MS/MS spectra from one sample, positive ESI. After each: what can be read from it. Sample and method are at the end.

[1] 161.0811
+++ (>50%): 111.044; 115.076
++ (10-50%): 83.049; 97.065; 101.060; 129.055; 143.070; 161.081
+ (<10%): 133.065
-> The ion is C7H13O4+. May be an in-source fragment. RT 340 s.

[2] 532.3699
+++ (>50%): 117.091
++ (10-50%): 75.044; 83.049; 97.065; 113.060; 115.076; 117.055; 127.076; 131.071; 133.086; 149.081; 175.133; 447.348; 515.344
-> Likely formula C24H50O11 ([M+NH4]+, ion C24H54NO11+). RT 344 s.

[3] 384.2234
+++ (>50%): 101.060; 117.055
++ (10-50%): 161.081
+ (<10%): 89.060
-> Likely formula C16H30O9 ([M+NH4]+, ion C16H34NO9+). RT 347 s.
Possible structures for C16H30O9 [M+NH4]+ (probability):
- CCOC(=O)CCOCCOCCOCCOCCOCC(=O)OC 0.10
- COC(=O)COCCOCCOCCOCCOCCOCC(C)=O (in silico) 0.05
- none of these 0.85

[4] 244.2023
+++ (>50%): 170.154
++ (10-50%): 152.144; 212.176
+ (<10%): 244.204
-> The ion is C12H26N3O2+. RT 350 s.

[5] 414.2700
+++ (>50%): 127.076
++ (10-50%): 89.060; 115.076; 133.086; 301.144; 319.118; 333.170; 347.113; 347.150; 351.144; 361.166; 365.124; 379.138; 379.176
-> Likely formula C18H36O9 ([M+NH4]+, ion C18H40NO9+). RT 354 s.

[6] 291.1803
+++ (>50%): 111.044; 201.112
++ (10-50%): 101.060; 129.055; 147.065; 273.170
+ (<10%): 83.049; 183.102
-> Likely formula C14H26O6 ([M+H]+, ion C14H27O6+). Likely class: Fatty Acyls. RT 357 s.
Possible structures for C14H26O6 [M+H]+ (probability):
- AA-BD2 linear, O=C(CCCCC(=O)OCCCCO)OCCCCO 0.12
- bis(3-hydroxybutyl) hexanedioate, CC(O)CCOC(=O)CCCCC(=O)OCCC(C)O 0.06
- bis(3-hydroxy-2-methylpropyl) hexanedioate, CC(CO)COC(=O)CCCCC(=O)OCC(C)CO 0.03
- none of these 0.79

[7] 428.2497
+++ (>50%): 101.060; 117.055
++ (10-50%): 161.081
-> Likely formula C18H34O10 ([M+NH4]+, ion C18H38NO10+). RT 357 s.
Possible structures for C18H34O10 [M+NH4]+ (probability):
- COC(=O)COCCOCCOCCOCCOCCOCCOCC(C)=O (in silico) 0.07
- CCOC(=O)CCOCCOCCOCCOCCOCCOCC(=O)OC 0.06
- none of these 0.87

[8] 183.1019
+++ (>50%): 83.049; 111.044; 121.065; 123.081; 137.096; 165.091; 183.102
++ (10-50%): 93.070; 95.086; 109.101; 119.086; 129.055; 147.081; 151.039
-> The ion is C10H15O3+. RT 358 s.

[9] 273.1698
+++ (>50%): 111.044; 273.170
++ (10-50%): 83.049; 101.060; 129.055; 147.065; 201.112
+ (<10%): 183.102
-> The ion is C14H25O5+. May be an in-source fragment of scan 6. RT 358 s.

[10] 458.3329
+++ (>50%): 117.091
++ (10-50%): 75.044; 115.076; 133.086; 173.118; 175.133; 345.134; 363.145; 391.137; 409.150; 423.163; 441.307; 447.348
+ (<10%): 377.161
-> Likely formula C21H44O9 ([M+NH4]+, ion C21H48NO9+). RT 359 s.

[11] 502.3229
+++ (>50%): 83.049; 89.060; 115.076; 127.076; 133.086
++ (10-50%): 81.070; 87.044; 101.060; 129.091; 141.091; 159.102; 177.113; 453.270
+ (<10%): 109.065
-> Likely formula C22H44O11 ([M+NH4]+, ion C22H48NO11+). Likely class: Organooxygen compounds. RT 361 s.

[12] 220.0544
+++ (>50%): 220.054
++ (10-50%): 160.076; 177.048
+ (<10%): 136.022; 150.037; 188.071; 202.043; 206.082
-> Formula only (level 4): C10H9N3OS, [M+H]+. RT 363 s.

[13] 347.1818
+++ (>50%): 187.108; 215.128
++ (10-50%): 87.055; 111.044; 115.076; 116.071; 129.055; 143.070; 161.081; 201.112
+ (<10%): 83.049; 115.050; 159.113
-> Likely formula C15H26N2O7 ([M+H]+, ion C15H27N2O7+). Likely class: Carboxylic acids and derivatives. RT 363 s.

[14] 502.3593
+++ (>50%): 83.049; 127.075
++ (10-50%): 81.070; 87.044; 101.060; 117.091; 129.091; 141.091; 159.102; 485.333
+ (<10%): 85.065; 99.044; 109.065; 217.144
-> Likely formula C23H48O10 ([M+NH4]+, ion C23H52NO10+). RT 367 s.

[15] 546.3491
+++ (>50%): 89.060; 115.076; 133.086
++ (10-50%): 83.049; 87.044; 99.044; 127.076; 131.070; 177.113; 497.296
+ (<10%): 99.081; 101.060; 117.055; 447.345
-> Likely formula C24H48O12 ([M+NH4]+, ion C24H52NO12+). Likely class: Organooxygen compounds. RT 370 s.

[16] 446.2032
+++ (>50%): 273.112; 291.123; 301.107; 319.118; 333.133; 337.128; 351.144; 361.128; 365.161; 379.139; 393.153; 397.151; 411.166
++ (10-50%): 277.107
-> The ion is C20H32NO10+. RT 370 s.

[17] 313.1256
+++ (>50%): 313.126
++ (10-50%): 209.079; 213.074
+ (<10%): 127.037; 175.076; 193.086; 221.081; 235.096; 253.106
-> Likely formula C13H22O7 ([M+Na]+, ion C13H22NaO7+). RT 372 s.
Possible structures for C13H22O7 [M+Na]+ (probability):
- COC(=O)CC(C)OC(=O)CC(C)OC(=O)CC(C)O 0.11
- none of these 0.89

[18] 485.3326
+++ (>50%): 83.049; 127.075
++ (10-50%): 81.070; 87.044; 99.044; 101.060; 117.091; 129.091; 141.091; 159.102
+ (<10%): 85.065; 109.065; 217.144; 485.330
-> Likely formula C23H48O10 ([M+H]+, ion C23H49O10+). Likely class: Organooxygen compounds. RT 373 s.

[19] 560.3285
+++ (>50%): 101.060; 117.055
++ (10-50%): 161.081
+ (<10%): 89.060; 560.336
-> Likely formula C24H46O13 ([M+NH4]+, ion C24H50NO13+). Likely class: Carboxylic acids and derivatives. RT 383 s.
Possible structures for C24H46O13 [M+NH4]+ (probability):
- CCOC(=O)CCOCCOCCOCCOCCOCCOCCOCCOCCOCC(=O)OC 0.10
- COC(=O)CCCOCCOCCOCCOCCOCCOCCOCCOCCOCC(=O)OC (in silico) 0.04
- COC(=O)COCCOCCOCCOCCOCCOCCOCCOCCOCCOCC(C)=O (in silico) 0.03
- none of these 0.83

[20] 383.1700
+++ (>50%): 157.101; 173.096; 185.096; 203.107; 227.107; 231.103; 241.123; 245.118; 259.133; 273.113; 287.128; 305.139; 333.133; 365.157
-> The ion is C19H27O8+. RT 391 s.

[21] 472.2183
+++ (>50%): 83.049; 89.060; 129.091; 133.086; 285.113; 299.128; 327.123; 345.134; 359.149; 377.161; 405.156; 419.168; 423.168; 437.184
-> The ion is C22H34NO10+. RT 394 s.

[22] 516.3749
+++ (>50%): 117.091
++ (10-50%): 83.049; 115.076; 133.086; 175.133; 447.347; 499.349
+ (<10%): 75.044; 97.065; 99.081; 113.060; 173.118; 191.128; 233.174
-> Likely formula C24H50O10 ([M+NH4]+, ion C24H54NO10+). RT 400 s.

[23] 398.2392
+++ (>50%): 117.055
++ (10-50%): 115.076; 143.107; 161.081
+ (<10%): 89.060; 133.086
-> Likely formula C17H32O9 ([M+NH4]+, ion C17H36NO9+). Likely class: Carboxylic acids and derivatives. RT 402 s.
Possible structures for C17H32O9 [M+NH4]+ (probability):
- C=COCCOCCOCCOCCOCCOCCOCC(=O)OC 0.44
- C=COCCOCCOCCOCCOCCOCCOCCC(=O)O 0.05
- CCCC(=O)OCCOCCOCCOCCOCCOCC(=O)OC 0.03
- none of these 0.48

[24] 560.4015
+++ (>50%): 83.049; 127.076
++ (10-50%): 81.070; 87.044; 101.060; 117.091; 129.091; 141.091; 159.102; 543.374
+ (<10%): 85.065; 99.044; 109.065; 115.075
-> Likely formula C26H54O11 ([M+NH4]+, ion C26H58NO11+). RT 409 s.

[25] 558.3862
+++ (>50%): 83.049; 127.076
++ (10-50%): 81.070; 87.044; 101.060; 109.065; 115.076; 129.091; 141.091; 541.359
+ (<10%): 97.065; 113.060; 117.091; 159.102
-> Likely formula C26H52O11 ([M+NH4]+, ion C26H56NO11+). RT 418 s.

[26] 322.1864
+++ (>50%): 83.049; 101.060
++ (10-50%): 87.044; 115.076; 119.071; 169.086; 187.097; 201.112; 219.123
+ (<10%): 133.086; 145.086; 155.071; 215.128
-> Likely formula C14H24O7 ([M+NH4]+, ion C14H28NO7+). RT 424 s.

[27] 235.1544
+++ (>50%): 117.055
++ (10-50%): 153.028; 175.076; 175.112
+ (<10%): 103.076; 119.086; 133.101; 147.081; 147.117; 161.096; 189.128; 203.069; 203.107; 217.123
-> Likely formula C11H22O5 ([M+H]+, ion C11H23O5+). RT 425 s.

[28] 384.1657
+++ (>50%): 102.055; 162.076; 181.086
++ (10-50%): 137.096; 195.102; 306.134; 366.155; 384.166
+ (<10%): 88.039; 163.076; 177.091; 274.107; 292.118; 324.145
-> The ion is C18H26NO8+. Likely class: Carboxylic acids and derivatives. RT 435 s.

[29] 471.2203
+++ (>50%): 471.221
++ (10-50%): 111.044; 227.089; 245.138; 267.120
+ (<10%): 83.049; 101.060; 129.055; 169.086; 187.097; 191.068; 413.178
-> Likely formula C21H36O10 ([M+Na]+, ion C21H36NaO10+). RT 438 s.

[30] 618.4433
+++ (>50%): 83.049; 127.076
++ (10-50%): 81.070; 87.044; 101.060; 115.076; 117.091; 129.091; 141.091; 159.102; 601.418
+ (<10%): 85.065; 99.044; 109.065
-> Likely formula C29H60O12 ([M+NH4]+, ion C29H64NO12+). RT 444 s.

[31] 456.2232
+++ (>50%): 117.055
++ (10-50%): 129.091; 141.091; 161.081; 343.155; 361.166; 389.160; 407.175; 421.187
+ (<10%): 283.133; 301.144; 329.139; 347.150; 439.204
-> Likely formula C22H30O9 ([M+NH4]+, ion C22H34NO9+). RT 445 s.

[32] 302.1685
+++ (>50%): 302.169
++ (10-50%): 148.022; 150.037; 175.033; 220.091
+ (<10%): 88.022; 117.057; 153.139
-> Formula only (level 4): C17H23N3S, [M+H]+. RT 449 s.

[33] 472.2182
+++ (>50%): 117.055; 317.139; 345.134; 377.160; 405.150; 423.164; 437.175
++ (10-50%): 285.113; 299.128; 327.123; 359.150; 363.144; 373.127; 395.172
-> Likely formula C22H30O10 ([M+NH4]+, ion C22H34NO10+). RT 454 s.

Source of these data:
Source given for the study: environmental samples
MS platform: Q Exactive
Setting: coral reef, Moorea
Material: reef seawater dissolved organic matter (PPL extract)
Extract: solid-phase extraction (PPL)
Title: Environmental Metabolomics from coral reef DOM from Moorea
